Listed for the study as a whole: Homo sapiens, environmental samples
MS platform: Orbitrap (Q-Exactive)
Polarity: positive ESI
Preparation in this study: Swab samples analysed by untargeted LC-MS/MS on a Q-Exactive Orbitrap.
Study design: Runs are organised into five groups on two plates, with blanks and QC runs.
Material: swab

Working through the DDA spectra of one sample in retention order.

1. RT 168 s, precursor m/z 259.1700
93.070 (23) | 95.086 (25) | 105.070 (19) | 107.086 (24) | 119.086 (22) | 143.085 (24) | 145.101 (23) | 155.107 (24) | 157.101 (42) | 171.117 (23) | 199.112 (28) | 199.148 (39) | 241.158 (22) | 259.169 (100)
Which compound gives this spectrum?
Ion formula probably C17H23O2+.
Peaks:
  93.070: C7H9+
  95.086: C7H11+
  105.070: C8H9+
  107.086: C8H11+
  119.086: C9H11+
  143.085: C11H11+
  145.101: C11H13+
  155.107: C9H15O2+
  157.101: C12H13+
  171.117: C13H15+
  199.112: C14H15O+
  199.148: C15H19+
  241.158: C17H21O+
  259.169: precursor

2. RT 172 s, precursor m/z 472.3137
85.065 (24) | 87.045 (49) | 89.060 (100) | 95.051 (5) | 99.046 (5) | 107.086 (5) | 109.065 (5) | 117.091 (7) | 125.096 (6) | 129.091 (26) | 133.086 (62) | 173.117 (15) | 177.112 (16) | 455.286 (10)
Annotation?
Likely formula C21H42O10 ([M+NH4]+, ion C21H46NO10+). Class: Organooxygen compounds.
Structure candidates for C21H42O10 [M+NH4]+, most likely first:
  C=CCOCCOCCOCCOCCOCCOCCOCCOCCOCCO, p=0.46
  something else, p=0.54
Peaks:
  85.065: C5H9O+
  87.045: C4H7O2+
  89.060: C4H9O2+
  107.086: C8H11+
  109.065: C7H9O+
  117.091: C6H13O2+
  125.096: C8H13O+
  129.091: C7H13O2+
  133.086: C6H13O3+
  173.117: C9H17O3+
  177.112: C8H17O4+
  455.286: C21H43O10+

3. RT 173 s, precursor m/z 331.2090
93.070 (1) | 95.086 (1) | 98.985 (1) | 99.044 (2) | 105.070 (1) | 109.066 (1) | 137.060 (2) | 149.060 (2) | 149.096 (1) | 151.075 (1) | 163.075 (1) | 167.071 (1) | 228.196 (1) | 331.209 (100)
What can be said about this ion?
Likely formula C15H32O6 ([M+Na]+, ion C15H32NaO6+). Class: Organooxygen compounds. This ion alone may not settle the call.
Peaks:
  93.070: C7H9+
  95.086: C7H11+
  99.044: C5H7O2+
  105.070: C8H9+
  137.060: C8H9O2+
  149.096: C10H13O+
  151.075: C9H11O2+
  331.209: precursor

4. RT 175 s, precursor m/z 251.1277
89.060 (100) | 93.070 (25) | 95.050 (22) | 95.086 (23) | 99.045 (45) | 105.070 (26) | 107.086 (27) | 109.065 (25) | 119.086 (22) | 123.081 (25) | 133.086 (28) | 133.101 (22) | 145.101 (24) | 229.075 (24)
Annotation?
Ion formula C14H19O4+; adduct and structure open.
Peaks:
  93.070: C7H9+
  95.050: C6H7O+
  95.086: C7H11+
  99.045: C5H7O2+
  105.070: C8H9+
  107.086: C8H11+
  109.065: C7H9O+
  119.086: C9H11+
  133.101: C10H13+
  145.101: C11H13+

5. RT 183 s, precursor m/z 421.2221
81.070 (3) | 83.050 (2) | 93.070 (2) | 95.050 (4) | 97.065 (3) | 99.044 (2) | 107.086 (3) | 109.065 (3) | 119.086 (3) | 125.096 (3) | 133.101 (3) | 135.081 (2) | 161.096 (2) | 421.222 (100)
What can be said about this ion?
C23H33O7+ fits the precursor and fragments; [M+H]+ of C23H32O7. Structure not assigned.
Peaks:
  81.070: C6H9+
  83.050: C5H7O+
  93.070: C7H9+
  95.050: C6H7O+
  97.065: C6H9O+
  99.044: C5H7O2+
  107.086: C8H11+
  109.065: C7H9O+
  119.086: C9H11+
  125.096: C8H13O+
  133.101: C10H13+
  161.096: C11H13O+
  421.222: precursor

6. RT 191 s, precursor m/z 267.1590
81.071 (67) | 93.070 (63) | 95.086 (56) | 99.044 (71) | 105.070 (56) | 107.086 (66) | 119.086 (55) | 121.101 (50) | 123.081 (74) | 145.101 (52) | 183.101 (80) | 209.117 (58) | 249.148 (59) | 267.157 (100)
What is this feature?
No confident match or formula.

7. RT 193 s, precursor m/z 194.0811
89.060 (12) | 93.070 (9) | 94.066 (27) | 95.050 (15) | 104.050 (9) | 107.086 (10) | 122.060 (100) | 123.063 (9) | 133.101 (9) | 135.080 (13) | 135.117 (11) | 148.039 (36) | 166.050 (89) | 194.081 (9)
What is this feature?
Likely formula C10H11NO3 ([M+H]+, ion C10H12NO3+).
Peaks:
  89.060: C4H9O2+
  93.070: C7H9+
  94.066: C6H8N+
  95.050: C6H7O+
  104.050: C7H6N+
  107.086: C8H11+
  122.060: C7H8NO+
  148.039: C8H6NO2+
  166.050: C8H8NO3+
  194.081: precursor

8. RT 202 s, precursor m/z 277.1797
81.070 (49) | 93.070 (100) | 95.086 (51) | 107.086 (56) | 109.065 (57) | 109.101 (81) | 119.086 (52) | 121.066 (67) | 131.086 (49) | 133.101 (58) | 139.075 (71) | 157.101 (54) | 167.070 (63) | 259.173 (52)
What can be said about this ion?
Unknown.

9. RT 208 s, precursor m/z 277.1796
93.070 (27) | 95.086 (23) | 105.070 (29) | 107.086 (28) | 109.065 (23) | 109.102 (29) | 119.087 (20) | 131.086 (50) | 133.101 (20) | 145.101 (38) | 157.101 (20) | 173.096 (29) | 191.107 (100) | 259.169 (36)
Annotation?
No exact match. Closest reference: Dihydroartemisinin, CC1CCC2C(C)C(O)OC3OC4(C)CCC1C32OO4 ([M+H-2H2O]+ 249.1485), shifted by +28.0313 (+C2H4). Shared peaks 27, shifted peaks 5. Ion formula C17H25O3+. The link is tentative.
Peaks:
  93.070: C7H9+
  95.086: C7H11+
  105.070: C8H9+
  107.086: C8H11+
  109.065: C7H9O+
  109.102: C8H13+
  131.086: C10H11+
  133.101: C10H13+
  145.101: C11H13+
  157.101: C12H13+
  173.096: C12H13O+
  191.107: C12H15O2+
  259.169: C17H23O2+

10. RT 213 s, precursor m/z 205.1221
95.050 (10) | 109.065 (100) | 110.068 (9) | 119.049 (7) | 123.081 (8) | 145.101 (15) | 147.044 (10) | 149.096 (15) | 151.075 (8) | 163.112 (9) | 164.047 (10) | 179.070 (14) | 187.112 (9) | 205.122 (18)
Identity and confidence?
Ion formula C13H17O2+; adduct and structure open.
Peaks:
  95.050: C6H7O+
  109.065: C7H9O+
  119.049: C8H7O+
  145.101: C11H13+
  147.044: C9H7O2+
  149.096: C10H13O+
  151.075: C9H11O2+
  163.112: C11H15O+
  187.112: C13H15O+
  205.122: precursor

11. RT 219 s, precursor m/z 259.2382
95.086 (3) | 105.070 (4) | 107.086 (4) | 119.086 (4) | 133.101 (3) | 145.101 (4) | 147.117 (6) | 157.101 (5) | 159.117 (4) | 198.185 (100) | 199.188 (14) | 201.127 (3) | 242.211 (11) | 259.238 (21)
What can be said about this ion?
Likely formula C14H30N2O2 ([M+H]+, ion C14H31N2O2+).
Structure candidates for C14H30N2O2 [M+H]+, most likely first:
  N-[2-(2-hydroxyethylamino)ethyl]decanamide, CCCCCCCCCC(=O)NCCNCCO, p=0.42
  something else, p=0.58
Peaks:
  105.070: C8H9+
  107.086: C8H11+
  198.185: C12H24NO+
  242.211: C14H28NO2+
  259.238: precursor

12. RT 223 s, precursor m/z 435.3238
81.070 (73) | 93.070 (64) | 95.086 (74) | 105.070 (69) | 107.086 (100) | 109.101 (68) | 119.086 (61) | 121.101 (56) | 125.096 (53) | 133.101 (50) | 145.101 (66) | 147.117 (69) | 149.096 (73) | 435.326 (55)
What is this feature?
Ion formula C30H43O2+; adduct and structure open. Class: Prenol lipids.
Peaks:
  81.070: C6H9+
  93.070: C7H9+
  95.086: C7H11+
  105.070: C8H9+
  107.086: C8H11+
  109.101: C8H13+
  119.086: C9H11+
  121.101: C9H13+
  125.096: C8H13O+
  133.101: C10H13+
  145.101: C11H13+
  147.117: C11H15+
  149.096: C10H13O+
  435.326: precursor

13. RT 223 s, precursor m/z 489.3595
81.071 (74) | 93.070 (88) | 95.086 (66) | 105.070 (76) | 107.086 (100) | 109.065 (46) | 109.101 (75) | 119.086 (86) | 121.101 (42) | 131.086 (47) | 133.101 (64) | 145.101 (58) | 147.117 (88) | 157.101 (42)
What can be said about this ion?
Ion formula probably C30H49O5+. This ion alone may not settle the call.
Peaks:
  81.071: C6H9+
  93.070: C7H9+
  95.086: C7H11+
  105.070: C8H9+
  107.086: C8H11+
  109.065: C7H9O+
  109.101: C8H13+
  119.086: C9H11+
  121.101: C9H13+
  131.086: C10H11+
  133.101: C10H13+
  145.101: C11H13+
  147.117: C11H15+
  157.101: C12H13+

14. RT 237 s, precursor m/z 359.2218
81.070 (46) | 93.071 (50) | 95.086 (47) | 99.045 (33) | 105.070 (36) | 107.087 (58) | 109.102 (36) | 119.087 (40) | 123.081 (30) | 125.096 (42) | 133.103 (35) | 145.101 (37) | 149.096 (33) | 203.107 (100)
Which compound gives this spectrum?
Likely formula C22H30O4 ([M+H]+, ion C22H31O4+).
Peaks:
  81.070: C6H9+
  95.086: C7H11+
  99.045: C5H7O2+
  105.070: C8H9+
  109.102: C8H13+
  125.096: C8H13O+
  145.101: C11H13+
  149.096: C10H13O+
  203.107: C13H15O2+

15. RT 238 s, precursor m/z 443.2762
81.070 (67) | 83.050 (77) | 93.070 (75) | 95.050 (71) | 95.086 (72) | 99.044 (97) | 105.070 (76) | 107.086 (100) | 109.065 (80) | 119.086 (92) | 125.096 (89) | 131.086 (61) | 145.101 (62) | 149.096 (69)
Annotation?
Ion C25H40NaO5+; neutral C25H40O5, RDBE 6; structure open.
Peaks:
  81.070: C6H9+
  83.050: C5H7O+
  93.070: C7H9+
  95.050: C6H7O+
  95.086: C7H11+
  99.044: C5H7O2+
  105.070: C8H9+
  107.086: C8H11+
  109.065: C7H9O+
  119.086: C9H11+
  125.096: C8H13O+
  131.086: C10H11+
  145.101: C11H13+
  149.096: C10H13O+

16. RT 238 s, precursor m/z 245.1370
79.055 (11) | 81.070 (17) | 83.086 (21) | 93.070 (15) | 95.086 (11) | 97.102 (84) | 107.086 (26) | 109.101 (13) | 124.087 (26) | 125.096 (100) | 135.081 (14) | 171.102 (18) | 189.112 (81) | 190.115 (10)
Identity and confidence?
Unassigned.

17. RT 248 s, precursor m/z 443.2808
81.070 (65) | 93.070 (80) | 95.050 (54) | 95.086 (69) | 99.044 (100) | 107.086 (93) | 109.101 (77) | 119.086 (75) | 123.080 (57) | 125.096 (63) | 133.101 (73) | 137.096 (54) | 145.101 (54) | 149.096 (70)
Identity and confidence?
Level 4: C27H39O5+.
Peaks:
  81.070: C6H9+
  93.070: C7H9+
  95.050: C6H7O+
  95.086: C7H11+
  99.044: C5H7O2+
  107.086: C8H11+
  109.101: C8H13+
  119.086: C9H11+
  125.096: C8H13O+
  133.101: C10H13+
  137.096: C9H13O+
  145.101: C11H13+
  149.096: C10H13O+

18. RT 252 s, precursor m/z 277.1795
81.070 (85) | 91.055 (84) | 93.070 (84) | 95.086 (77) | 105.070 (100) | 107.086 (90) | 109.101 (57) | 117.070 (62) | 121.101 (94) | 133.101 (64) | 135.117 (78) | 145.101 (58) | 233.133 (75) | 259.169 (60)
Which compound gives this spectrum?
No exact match. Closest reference: FA 18:4+1O, CCC=CCC1C(=O)C=CC1CCCCCCCC(=O)O ([M+H-H2O]+ 275.2006), shifted by +1.9793 (+O -CH2). (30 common, 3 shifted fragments) That gives C17H25O3+. The formula is firmer than the structure.
Peaks:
  81.070: C6H9+
  91.055: C7H7+
  93.070: C7H9+
  95.086: C7H11+
  105.070: C8H9+
  107.086: C8H11+
  109.101: C8H13+
  117.070: C9H9+
  121.101: C9H13+
  133.101: C10H13+
  135.117: C10H15+
  145.101: C11H13+
  259.169: C17H23O2+

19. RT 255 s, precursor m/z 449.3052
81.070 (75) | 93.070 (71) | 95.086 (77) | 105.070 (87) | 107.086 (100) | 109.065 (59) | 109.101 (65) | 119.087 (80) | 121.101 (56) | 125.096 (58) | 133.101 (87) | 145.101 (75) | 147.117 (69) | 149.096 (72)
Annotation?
Precursor ion composition C30H41O3+; no structure assigned.
Peaks:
  81.070: C6H9+
  93.070: C7H9+
  95.086: C7H11+
  105.070: C8H9+
  107.086: C8H11+
  109.065: C7H9O+
  109.101: C8H13+
  121.101: C9H13+
  125.096: C8H13O+
  133.101: C10H13+
  145.101: C11H13+
  147.117: C11H15+
  149.096: C10H13O+

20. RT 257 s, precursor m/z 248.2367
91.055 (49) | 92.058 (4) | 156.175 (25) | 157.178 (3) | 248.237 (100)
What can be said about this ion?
Ion formula C17H30N+; adduct and structure open. Class: Benzene and substituted derivatives.
Peaks:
  91.055: C7H7+
  156.175: C10H22N+
  248.237: precursor
